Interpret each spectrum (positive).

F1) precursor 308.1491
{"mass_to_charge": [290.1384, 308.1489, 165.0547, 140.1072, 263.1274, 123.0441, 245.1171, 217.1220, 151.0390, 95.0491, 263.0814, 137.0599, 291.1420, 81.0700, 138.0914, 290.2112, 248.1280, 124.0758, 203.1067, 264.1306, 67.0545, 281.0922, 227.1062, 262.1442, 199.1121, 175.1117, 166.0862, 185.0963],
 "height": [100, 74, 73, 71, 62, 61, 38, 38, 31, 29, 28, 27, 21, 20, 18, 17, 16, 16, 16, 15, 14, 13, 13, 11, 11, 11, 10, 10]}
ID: The ion is C16H22NO5+. Estimated probability 0.98. Retention 3.4 min.
Peaks:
- 67.0545 = C5H7+
- 81.0700 = C6H9+
- 95.0491 = C6H7O+
- 123.0441 = C7H7O2+
- 124.0758 = C7H10NO+
- 137.0599 = C8H9O2+
- 138.0914 = C8H12NO+
- 140.1072 = C8H14NO+
- 151.0390 = C8H7O3+
- 165.0547 = C9H9O3+
- 166.0862 = C9H12NO2+
- 175.1117 = C12H15O+
- 185.0963 = C13H13O+
- 199.1121 = C14H15O+
- 203.1067 = C13H15O2+
- 217.1220 = C14H17O2+ loss of C2H5NO3
- 227.1062 = C15H15O2+ loss of CH7NO3
- 245.1171 = C15H17O3+ loss of CH5NO2
- 248.1280 = C14H18NO3+ loss of C2H4O2
- 262.1442 = C15H20NO3+ loss of CH2O2
- 263.1274 = C15H19O4+ loss of CH3NO
- 290.1384 = C16H20NO4+ loss of H2O
- 308.1489 = C16H22NO5+ (precursor)

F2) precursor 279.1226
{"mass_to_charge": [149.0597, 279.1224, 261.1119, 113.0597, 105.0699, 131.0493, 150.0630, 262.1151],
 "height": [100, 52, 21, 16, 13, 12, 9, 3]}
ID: The ion is C15H19O5+. Estimated probability 1.00. Retention 3.4 min.
Peaks:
- 105.0699 = C8H9+
- 113.0597 = C6H9O2+
- 131.0493 = C9H7O+
- 149.0597 = C9H9O2+
- 261.1119 = C15H17O4+ loss of H2O
- 279.1224 = C15H19O5+ (precursor)

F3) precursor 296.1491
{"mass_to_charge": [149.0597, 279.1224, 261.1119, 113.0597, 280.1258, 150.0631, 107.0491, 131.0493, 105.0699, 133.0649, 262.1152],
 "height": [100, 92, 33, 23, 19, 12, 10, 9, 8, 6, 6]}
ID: Ion C15H22NO5+, likely [M+NH4]+ of C15H18O5; structure open. Estimated probability 0.99. Retention 3.5 min.
Peaks:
- 105.0699 = C8H9+
- 107.0491 = C7H7O+
- 113.0597 = C6H9O2+
- 131.0493 = C9H7O+
- 133.0649 = C9H9O+
- 149.0597 = C9H9O2+
- 261.1119 = C15H17O4+ loss of H2O + NH3
- 279.1224 = C15H19O5+ loss of NH3
Ranked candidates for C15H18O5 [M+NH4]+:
- CC(CC(=O)CC(C)c1ccc(C(=O)O)cc1)C(=O)O (in silico) 0.12
- none of these 0.88

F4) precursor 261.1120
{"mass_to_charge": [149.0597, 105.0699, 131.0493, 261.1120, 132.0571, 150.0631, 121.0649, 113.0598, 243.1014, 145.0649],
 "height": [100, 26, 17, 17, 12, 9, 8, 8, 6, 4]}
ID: The ion is C15H17O4+. Class: Prenol lipids. Estimated probability 1.00. Co-elutes with F2, which gives this ion as a fragment: possibly formed in the source. Retention 3.5 min.
Peaks:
- 105.0699 = C8H9+
- 113.0598 = C6H9O2+
- 121.0649 = C8H9O+
- 131.0493 = C9H7O+
- 132.0571 = C9H8O+•
- 149.0597 = C9H9O2+
- 243.1014 = C15H15O3+ loss of H2O
- 261.1120 = C15H17O4+ (precursor)

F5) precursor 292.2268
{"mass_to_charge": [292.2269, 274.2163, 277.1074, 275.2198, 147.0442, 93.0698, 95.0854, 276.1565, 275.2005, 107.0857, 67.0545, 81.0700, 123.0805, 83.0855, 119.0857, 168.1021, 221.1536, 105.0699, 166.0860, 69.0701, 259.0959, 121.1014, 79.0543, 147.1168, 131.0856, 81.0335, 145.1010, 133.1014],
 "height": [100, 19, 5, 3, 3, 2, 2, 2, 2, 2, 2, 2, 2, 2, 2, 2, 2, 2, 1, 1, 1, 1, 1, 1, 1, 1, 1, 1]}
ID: The ion is C18H30NO2+. Estimated probability 0.98. Retention 3.5 min.
Peaks:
- 67.0545 = C5H7+
- 69.0701 = C5H9+
- 79.0543 = C6H7+
- 81.0335 = C5H5O+
- 81.0700 = C6H9+
- 83.0855 = C6H11+
- 93.0698 = C7H9+
- 95.0854 = C7H11+
- 105.0699 = C8H9+
- 107.0857 = C8H11+
- 119.0857 = C9H11+
- 121.1014 = C9H13+
- 123.0805 = C8H11O+
- 131.0856 = C10H11+
- 133.1014 = C10H13+
- 145.1010 = C11H13+
- 147.0442 = C9H7O2+
- 147.1168 = C11H15+
- 166.0860 = C9H12NO2+
- 168.1021 = C9H14NO2+
- 221.1536 = C14H21O2+ loss of C4H9N
- 274.2163 = C18H28NO+ loss of H2O
- 275.2005 = C18H27O2+ loss of NH3
- 292.2269 = C18H30NO2+ (precursor)

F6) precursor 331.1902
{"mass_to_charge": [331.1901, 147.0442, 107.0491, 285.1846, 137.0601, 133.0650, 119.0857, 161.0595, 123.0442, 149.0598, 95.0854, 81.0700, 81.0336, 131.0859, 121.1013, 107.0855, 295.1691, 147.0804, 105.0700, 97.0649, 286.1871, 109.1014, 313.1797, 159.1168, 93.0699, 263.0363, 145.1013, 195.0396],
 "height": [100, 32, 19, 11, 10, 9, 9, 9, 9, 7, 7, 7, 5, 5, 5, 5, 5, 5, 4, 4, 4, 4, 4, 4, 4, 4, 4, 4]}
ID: Ion C20H27O4+, likely [M+H]+ of C20H26O4; structure open. Estimated probability 0.75. Retention 3.5 min.
Peaks:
- 81.0336 = C5H5O+
- 81.0700 = C6H9+
- 93.0699 = C7H9+
- 95.0854 = C7H11+
- 97.0649 = C6H9O+
- 105.0700 = C8H9+
- 107.0491 = C7H7O+
- 107.0855 = C8H11+
- 109.1014 = C8H13+
- 119.0857 = C9H11+
- 121.1013 = C9H13+
- 123.0442 = C7H7O2+
- 131.0859 = C10H11+
- 133.0650 = C9H9O+
- 137.0601 = C8H9O2+
- 145.1013 = C11H13+
- 147.0442 = C9H7O2+
- 147.0804 = C10H11O+
- 149.0598 = C9H9O2+
- 159.1168 = C12H15+
- 161.0595 = C10H9O2+
- 285.1846 = C19H25O2+ loss of CH2O2
- 295.1691 = C20H23O2+ loss of 2 H2O
- 313.1797 = C20H25O3+ loss of H2O
- 331.1901 = C20H27O4+ (precursor)

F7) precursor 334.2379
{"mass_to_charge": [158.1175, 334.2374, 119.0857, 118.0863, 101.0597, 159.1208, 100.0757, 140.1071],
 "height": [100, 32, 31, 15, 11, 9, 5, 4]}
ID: The ion is C20H32NO3+. Estimated probability 1.00. Retention 3.5 min.
Peaks:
- 100.0757 = C5H10NO+
- 101.0597 = C5H9O2+
- 118.0863 = C5H12NO2+
- 119.0857 = C9H11+
- 140.1071 = C8H14NO+
- 158.1175 = C8H16NO2+
- 334.2374 = C20H32NO3+ (precursor)

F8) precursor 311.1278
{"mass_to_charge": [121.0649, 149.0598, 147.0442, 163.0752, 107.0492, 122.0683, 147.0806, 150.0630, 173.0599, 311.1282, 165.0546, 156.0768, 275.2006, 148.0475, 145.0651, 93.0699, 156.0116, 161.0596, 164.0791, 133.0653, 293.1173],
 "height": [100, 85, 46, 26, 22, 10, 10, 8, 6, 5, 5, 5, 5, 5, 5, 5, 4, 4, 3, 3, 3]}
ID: The ion is C19H19O4+. Estimated probability 1.00. Retention 3.5 min.
Peaks:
- 93.0699 = C7H9+
- 107.0492 = C7H7O+
- 121.0649 = C8H9O+
- 145.0651 = C10H9O+
- 147.0442 = C9H7O2+
- 147.0806 = C10H11O+
- 149.0598 = C9H9O2+
- 161.0596 = C10H9O2+
- 163.0752 = C10H11O2+
- 165.0546 = C9H9O3+
- 173.0599 = C11H9O2+
- 311.1282 = C19H19O4+ (precursor)

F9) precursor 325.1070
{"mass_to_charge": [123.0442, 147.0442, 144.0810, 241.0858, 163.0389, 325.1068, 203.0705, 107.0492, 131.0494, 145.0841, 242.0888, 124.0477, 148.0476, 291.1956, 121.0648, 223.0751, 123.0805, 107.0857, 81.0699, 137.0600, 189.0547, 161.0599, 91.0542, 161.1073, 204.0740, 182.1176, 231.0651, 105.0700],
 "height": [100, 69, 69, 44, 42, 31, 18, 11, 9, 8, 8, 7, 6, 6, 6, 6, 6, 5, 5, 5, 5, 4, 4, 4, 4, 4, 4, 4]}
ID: Ion C19H17O5+, likely [M+H]+ of C19H16O5; structure open. Estimated probability 0.94. Retention 3.5 min.
Peaks:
- 81.0699 = C6H9+
- 107.0492 = C7H7O+
- 107.0857 = C8H11+
- 121.0648 = C8H9O+
- 123.0442 = C7H7O2+
- 123.0805 = C8H11O+
- 131.0494 = C9H7O+
- 137.0600 = C8H9O2+
- 147.0442 = C9H7O2+
- 161.0599 = C10H9O2+
- 163.0389 = C9H7O3+
- 189.0547 = C11H9O3+
- 203.0705 = C12H11O3+
- 223.0751 = C15H11O2+
- 241.0858 = C15H13O3+ loss of C4H4O2
- 325.1068 = C19H17O5+ (precursor)
Ranked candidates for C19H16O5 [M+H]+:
- O=C(C=Cc1ccc(O)cc1)CC(=O)C=Cc1ccc(O)c(O)c1 0.21
- O=C(C=Cc1ccccc1O)C=C(O)C=Cc1ccc(O)c(O)c1 0.11
- O=C(C=Cc1ccc(O)cc1)CC(=O)C=Cc1ccc(O)cc1O 0.09
- O=C(C=Cc1ccccc1O)CC(=O)C=Cc1cc(O)ccc1O 0.07
- O=C(C=Cc1ccc(O)cc1)CC(=O)C=Cc1cc(O)ccc1O 0.06
- none of these 0.46

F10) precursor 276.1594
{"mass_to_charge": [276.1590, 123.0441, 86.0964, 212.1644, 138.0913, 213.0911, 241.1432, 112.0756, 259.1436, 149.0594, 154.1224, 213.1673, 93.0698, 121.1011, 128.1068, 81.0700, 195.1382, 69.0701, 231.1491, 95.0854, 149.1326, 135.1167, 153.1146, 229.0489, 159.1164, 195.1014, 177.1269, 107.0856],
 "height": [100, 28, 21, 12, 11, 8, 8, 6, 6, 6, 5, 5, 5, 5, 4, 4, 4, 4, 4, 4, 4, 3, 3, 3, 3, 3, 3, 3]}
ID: Ion C16H22NO3+, likely [M+H]+ of C16H21NO3; structure open. Estimated probability 0.90. Retention 3.6 min.
Peaks:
- 69.0701 = C5H9+
- 81.0700 = C6H9+
- 86.0964 = C5H12N+
- 93.0698 = C7H9+
- 95.0854 = C7H11+
- 107.0856 = C8H11+
- 112.0756 = C6H10NO+
- 121.1011 = C9H13+
- 123.0441 = C7H7O2+
- 128.1068 = C7H14NO+
- 135.1167 = C10H15+
- 138.0913 = C8H12NO+
- 149.0594 = C9H9O2+
- 149.1326 = C11H17+
- 154.1224 = C9H16NO+
- 159.1164 = C12H15+
- 177.1269 = C12H17O+ loss of C4H5NO2
- 195.1014 = C11H15O3+ loss of C5H7N
- 195.1382 = C12H19O2+ loss of C4H3NO
- 213.0911 = C14H13O2+ loss of C2H9NO
- 276.1590 = C16H22NO3+ (precursor)
Ranked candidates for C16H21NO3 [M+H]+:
- O=C(C=CCCc1ccc(O)c(O)c1)N1CCCCC1 (in silico) 0.21
- none of these 0.79

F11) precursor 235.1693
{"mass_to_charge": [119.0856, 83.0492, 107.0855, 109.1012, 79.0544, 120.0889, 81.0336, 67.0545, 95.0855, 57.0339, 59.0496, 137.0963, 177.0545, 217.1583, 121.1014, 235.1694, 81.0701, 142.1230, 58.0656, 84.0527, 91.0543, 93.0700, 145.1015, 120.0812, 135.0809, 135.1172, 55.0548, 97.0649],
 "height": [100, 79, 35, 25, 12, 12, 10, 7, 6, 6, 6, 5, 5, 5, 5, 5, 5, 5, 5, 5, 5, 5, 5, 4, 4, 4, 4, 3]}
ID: The ion is C15H23O2+. Estimated probability 1.00. Retention 3.6 min.
Peaks:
- 57.0339 = C3H5O+
- 59.0496 = C3H7O+
- 67.0545 = C5H7+
- 79.0544 = C6H7+
- 81.0336 = C5H5O+
- 81.0701 = C6H9+
- 83.0492 = C5H7O+
- 91.0543 = C7H7+
- 93.0700 = C7H9+
- 95.0855 = C7H11+
- 107.0855 = C8H11+
- 109.1012 = C8H13+
- 119.0856 = C9H11+
- 121.1014 = C9H13+
- 135.0809 = C9H11O+
- 137.0963 = C9H13O+ loss of C6H10O
- 145.1015 = C11H13+ loss of C4H10O2
- 217.1583 = C15H21O+ loss of H2O
- 235.1694 = C15H23O2+ (precursor)

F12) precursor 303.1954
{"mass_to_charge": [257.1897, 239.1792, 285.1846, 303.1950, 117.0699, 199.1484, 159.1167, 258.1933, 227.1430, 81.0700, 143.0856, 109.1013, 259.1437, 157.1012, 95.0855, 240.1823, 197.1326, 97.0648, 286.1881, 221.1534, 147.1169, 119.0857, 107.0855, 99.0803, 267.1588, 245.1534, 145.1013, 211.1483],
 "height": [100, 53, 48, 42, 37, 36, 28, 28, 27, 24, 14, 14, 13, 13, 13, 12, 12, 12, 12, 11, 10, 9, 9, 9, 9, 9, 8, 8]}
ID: The ion is C19H27O3+. Estimated probability 1.00. Retention 3.6 min.
Peaks:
- 81.0700 = C6H9+
- 95.0855 = C7H11+
- 97.0648 = C6H9O+
- 99.0803 = C6H11O+
- 107.0855 = C8H11+
- 109.1013 = C8H13+
- 117.0699 = C9H9+
- 119.0857 = C9H11+
- 143.0856 = C11H11+
- 145.1013 = C11H13+
- 147.1169 = C11H15+
- 157.1012 = C12H13+
- 159.1167 = C12H15+
- 197.1326 = C15H17+
- 199.1484 = C15H19+
- 211.1483 = C16H19+ loss of C3H8O3
- 221.1534 = C14H21O2+ loss of C5H6O
- 227.1430 = C16H19O+ loss of C3H8O2
- 239.1792 = C18H23+ loss of CH2O2 + H2O
- 245.1534 = C16H21O2+ loss of C3H6O
- 257.1897 = C18H25O+ loss of CH2O2
- 285.1846 = C19H25O2+ loss of H2O
- 303.1950 = C19H27O3+ (precursor)

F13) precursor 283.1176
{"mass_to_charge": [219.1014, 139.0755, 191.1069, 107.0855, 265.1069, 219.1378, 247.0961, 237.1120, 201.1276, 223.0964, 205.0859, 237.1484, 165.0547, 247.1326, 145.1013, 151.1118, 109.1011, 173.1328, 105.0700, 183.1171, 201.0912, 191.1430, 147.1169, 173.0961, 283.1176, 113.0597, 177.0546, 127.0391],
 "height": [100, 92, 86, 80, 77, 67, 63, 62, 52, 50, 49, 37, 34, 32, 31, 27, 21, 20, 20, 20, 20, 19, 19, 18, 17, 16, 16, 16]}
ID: Ion C14H19O6+, likely [M+H]+ of C14H18O6; structure open. Estimated probability 0.91. Retention 3.6 min.
Peaks:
- 105.0700 = C8H9+
- 107.0855 = C8H11+
- 109.1011 = C8H13+
- 113.0597 = C6H9O2+
- 127.0391 = C6H7O3+
- 139.0755 = C8H11O2+
- 145.1013 = C11H13+
- 147.1169 = C11H15+
- 151.1118 = C10H15O+
- 165.0547 = C9H9O3+
- 173.0961 = C12H13O+
- 177.0546 = C10H9O3+
- 191.1069 = C12H15O2+ loss of C2H4O4
- 201.0912 = C13H13O2+ loss of CH6O4
- 205.0859 = C12H13O3+ loss of C2H6O3
- 219.1014 = C13H15O3+ loss of CH2O2 + H2O
- 223.0964 = C12H15O4+ loss of C2H4O2
- 237.1120 = C13H17O4+ loss of CH2O2
- 247.0961 = C14H15O4+ loss of 2 H2O
- 265.1069 = C14H17O5+ loss of H2O
- 283.1176 = C14H19O6+ (precursor)
Ranked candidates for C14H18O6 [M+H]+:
- CC1CCC2C(=O)C(=O)OC3OC4(C)CCC1C32OO4 0.20
- none of these 0.80

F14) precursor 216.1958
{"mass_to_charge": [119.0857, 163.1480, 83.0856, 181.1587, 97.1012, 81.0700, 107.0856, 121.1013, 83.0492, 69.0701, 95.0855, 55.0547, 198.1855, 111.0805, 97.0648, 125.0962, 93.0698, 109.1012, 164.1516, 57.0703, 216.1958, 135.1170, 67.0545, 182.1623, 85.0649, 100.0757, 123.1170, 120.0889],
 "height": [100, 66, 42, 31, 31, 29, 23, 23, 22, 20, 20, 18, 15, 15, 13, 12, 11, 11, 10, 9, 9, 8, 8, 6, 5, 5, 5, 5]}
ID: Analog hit: 12-Hydroxy lauric acid | O=C(O)CCCCCCCCCCCO | [M+H]+ | delta -0.9840 | +HN -O. (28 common, 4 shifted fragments) Formula C12H25NO2, [M+H]+. Reads as O replaced by NH (such as acid to amide). The scaffold is a hypothesis. Retention 3.6 min.
Peaks:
- 55.0547 = C4H7+
- 57.0703 = C4H9+
- 67.0545 = C5H7+
- 69.0701 = C5H9+
- 81.0700 = C6H9+
- 83.0492 = C5H7O+
- 83.0856 = C6H11+
- 85.0649 = C5H9O+
- 93.0698 = C7H9+
- 95.0855 = C7H11+
- 97.0648 = C6H9O+
- 97.1012 = C7H13+
- 100.0757 = C5H10NO+
- 107.0856 = C8H11+
- 109.1012 = C8H13+
- 111.0805 = C7H11O+
- 121.1013 = C9H13+ loss of C3H13NO2
- 123.1170 = C9H15+ loss of C3H11NO2
- 135.1170 = C10H15+ loss of C2H11NO2
- 163.1480 = C12H19+ loss of 2 H2O + NH3
- 181.1587 = C12H21O+ loss of H2O + NH3
- 198.1855 = C12H24NO+ loss of H2O
- 216.1958 = C12H26NO2+ (precursor)

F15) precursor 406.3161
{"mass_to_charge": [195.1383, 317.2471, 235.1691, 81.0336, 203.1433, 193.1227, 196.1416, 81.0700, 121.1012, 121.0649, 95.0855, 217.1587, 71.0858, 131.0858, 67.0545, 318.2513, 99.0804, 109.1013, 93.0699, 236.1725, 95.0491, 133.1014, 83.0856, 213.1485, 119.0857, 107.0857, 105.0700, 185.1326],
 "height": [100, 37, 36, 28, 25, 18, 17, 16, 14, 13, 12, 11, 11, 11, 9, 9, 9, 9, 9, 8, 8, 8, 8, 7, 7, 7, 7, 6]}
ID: Ion C21H44NO6+, likely [M+NH4]+ of C21H40O6; structure open. Estimated probability 0.93. Retention 3.6 min.
Peaks:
- 67.0545 = C5H7+
- 71.0858 = C5H11+
- 81.0336 = C5H5O+
- 81.0700 = C6H9+
- 83.0856 = C6H11+
- 93.0699 = C7H9+
- 95.0491 = C6H7O+
- 95.0855 = C7H11+
- 99.0804 = C6H11O+
- 105.0700 = C8H9+
- 107.0857 = C8H11+
- 109.1013 = C8H13+
- 119.0857 = C9H11+
- 121.0649 = C8H9O+
- 121.1012 = C9H13+
- 131.0858 = C10H11+
- 133.1014 = C10H13+
- 185.1326 = C14H17+
- 193.1227 = C12H17O2+
- 195.1383 = C12H19O2+
- 203.1433 = C14H19O+
- 213.1485 = C12H21O3+
- 217.1587 = C15H21O+
- 317.2471 = C21H33O2+ loss of H11NO4

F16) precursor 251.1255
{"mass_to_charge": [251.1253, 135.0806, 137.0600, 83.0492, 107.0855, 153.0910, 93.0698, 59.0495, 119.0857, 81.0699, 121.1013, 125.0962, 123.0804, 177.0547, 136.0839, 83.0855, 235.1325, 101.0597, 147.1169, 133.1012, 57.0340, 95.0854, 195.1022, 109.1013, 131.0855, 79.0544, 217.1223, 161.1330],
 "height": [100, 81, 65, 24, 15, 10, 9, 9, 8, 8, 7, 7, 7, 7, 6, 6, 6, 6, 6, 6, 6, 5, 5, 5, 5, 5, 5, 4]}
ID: The ion is C12H20NaO4+. This ion alone may not settle the call. Estimated probability 0.96. Retention 3.7 min.
Peaks:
- 57.0340 = C3H5O+
- 59.0495 = C3H7O+
- 79.0544 = C6H7+
- 81.0699 = C6H9+
- 83.0492 = C5H7O+
- 83.0855 = C6H11+
- 93.0698 = C7H9+
- 95.0854 = C7H11+
- 101.0597 = C5H9O2+
- 107.0855 = C8H11+
- 109.1013 = C8H13+
- 119.0857 = C9H11+
- 121.1013 = C9H13+
- 123.0804 = C8H11O+
- 125.0962 = C8H13O+
- 131.0855 = C10H11+
- 133.1012 = C10H13+
- 135.0806 = C9H11O+
- 137.0600 = C8H9O2+
- 147.1169 = C11H15+
- 153.0910 = C9H13O2+ loss of C3H7NaO2
- 195.1022 = C11H15O3+ loss of CH5NaO
- 251.1253 = C12H20NaO4+ (precursor)

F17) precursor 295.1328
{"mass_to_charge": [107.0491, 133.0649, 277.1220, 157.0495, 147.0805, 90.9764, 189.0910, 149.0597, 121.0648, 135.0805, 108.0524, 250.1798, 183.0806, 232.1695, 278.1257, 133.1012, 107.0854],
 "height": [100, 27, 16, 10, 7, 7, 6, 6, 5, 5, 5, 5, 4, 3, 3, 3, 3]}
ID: The ion is C19H19O3+. Estimated probability 1.00. Retention 3.7 min.
Peaks:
- 107.0491 = C7H7O+
- 121.0648 = C8H9O+
- 133.0649 = C9H9O+
- 135.0805 = C9H11O+
- 147.0805 = C10H11O+
- 149.0597 = C9H9O2+
- 183.0806 = C13H11O+
- 189.0910 = C12H13O2+
- 277.1220 = C19H17O2+ loss of H2O

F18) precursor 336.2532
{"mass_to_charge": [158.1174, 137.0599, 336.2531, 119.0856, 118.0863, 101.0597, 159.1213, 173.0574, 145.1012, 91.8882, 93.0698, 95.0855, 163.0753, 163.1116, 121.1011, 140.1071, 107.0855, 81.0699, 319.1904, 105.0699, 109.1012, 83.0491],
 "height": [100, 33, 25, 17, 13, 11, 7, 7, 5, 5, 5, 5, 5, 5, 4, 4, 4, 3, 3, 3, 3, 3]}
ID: The ion is C20H34NO3+. Estimated probability 1.00. Retention 3.7 min.
Peaks:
- 93.0698 = C7H9+
- 95.0855 = C7H11+
- 101.0597 = C5H9O2+
- 107.0855 = C8H11+
- 118.0863 = C5H12NO2+
- 119.0856 = C9H11+
- 121.1011 = C9H13+
- 137.0599 = C8H9O2+
- 140.1071 = C8H14NO+
- 145.1012 = C11H13+
- 158.1174 = C8H16NO2+
- 163.0753 = C10H11O2+
- 163.1116 = C11H15O+
- 336.2531 = C20H34NO3+ (precursor)

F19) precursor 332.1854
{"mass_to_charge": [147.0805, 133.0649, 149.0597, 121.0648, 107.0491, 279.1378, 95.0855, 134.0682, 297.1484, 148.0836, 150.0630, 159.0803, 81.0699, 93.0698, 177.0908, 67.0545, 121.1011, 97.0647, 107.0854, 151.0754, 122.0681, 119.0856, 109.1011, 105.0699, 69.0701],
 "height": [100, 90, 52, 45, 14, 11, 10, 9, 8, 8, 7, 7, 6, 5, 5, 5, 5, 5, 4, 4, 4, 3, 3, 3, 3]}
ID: Ion C19H26NO4+, likely [M+NH4]+ of C19H22O4; structure open. Estimated probability 0.99. Retention 3.7 min.
Peaks:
- 67.0545 = C5H7+
- 81.0699 = C6H9+
- 93.0698 = C7H9+
- 95.0855 = C7H11+
- 97.0647 = C6H9O+
- 107.0491 = C7H7O+
- 107.0854 = C8H11+
- 121.0648 = C8H9O+
- 121.1011 = C9H13+
- 133.0649 = C9H9O+
- 147.0805 = C10H11O+
- 149.0597 = C9H9O2+
- 159.0803 = C11H11O+
- 177.0908 = C11H13O2+
- 279.1378 = C19H19O2+ loss of 2 H2O + NH3
- 297.1484 = C19H21O3+ loss of H2O + NH3

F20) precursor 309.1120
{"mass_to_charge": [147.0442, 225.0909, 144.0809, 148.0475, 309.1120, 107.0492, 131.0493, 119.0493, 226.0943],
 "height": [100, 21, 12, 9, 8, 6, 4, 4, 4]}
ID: Level 2: Bisdemethoxycurcumin | C19H16O4 | [M+H]+ | O=C(C=Cc1ccc(O)cc1)CC(=O)C=Cc1ccc(O)cc1 The isomer 5-hydroxy-1,7-bis(4-hydroxyphenyl)hepta-1,4,6-trien-3-one (O=C(C=Cc1ccc(O)cc1)C=C(O)C=Cc1ccc(O)cc1) fits about as well. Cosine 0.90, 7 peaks. Retention 3.8 min.
Peaks:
- 107.0492 = C7H7O+
- 119.0493 = C8H7O+
- 131.0493 = C9H7O+
- 147.0442 = C9H7O2+
- 225.0909 = C15H13O2+ loss of C4H4O2
- 309.1120 = C19H17O4+ (precursor)

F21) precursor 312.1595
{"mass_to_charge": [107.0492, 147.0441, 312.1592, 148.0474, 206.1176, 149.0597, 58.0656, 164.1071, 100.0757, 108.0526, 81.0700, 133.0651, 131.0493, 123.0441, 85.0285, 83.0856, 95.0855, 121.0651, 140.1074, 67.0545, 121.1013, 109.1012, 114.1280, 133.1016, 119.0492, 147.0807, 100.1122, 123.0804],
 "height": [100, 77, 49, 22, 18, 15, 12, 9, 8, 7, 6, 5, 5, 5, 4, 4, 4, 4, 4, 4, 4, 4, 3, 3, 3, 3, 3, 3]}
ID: The ion is C19H22NO3+. Estimated probability 0.98. Retention 3.8 min.
Peaks:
- 58.0656 = C3H8N+
- 81.0700 = C6H9+
- 83.0856 = C6H11+
- 85.0285 = C4H5O2+
- 95.0855 = C7H11+
- 100.0757 = C5H10NO+
- 107.0492 = C7H7O+
- 123.0441 = C7H7O2+
- 131.0493 = C9H7O+
- 133.0651 = C9H9O+
- 147.0441 = C9H7O2+
- 149.0597 = C9H9O2+
- 164.1071 = C10H14NO+
- 206.1176 = C12H16NO2+
- 312.1592 = C19H22NO3+ (precursor)

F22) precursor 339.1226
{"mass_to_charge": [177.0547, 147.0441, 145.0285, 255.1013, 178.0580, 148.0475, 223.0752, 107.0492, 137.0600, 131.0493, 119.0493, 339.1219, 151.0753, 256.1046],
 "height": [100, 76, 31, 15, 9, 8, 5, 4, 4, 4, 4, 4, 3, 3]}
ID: [M+H]+ of Demethoxycurcumin (C20H18O5); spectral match. c1(O)ccc(C=CC(=O)CC(=O)C=Cc2ccc(O)cc2)cc1OC. Retention 3.8 min.
Peaks:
- 119.0493 = C8H7O+ (*C=Cc1ccc(O)cc1)
- 131.0493 = C9H7O+
- 137.0600 = C8H9O2+
- 145.0285 = C9H5O2+
- 147.0441 = C9H7O2+ coumaroyl acylium
- 151.0753 = C9H11O2+
- 177.0547 = C10H9O3+ feruloyl acylium
- 223.0752 = C15H11O2+
- 255.1013 = C16H15O3+ loss of C4H4O2
- 339.1219 = C20H19O5+ (precursor)

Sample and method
Sample origin: Homo sapiens
Acquired on: Q Exactive
Clinical group: schizophrenia
Method: positive mode, Q Exactive
Material: stool
Dataset: Schizophrenia and aging study
Repository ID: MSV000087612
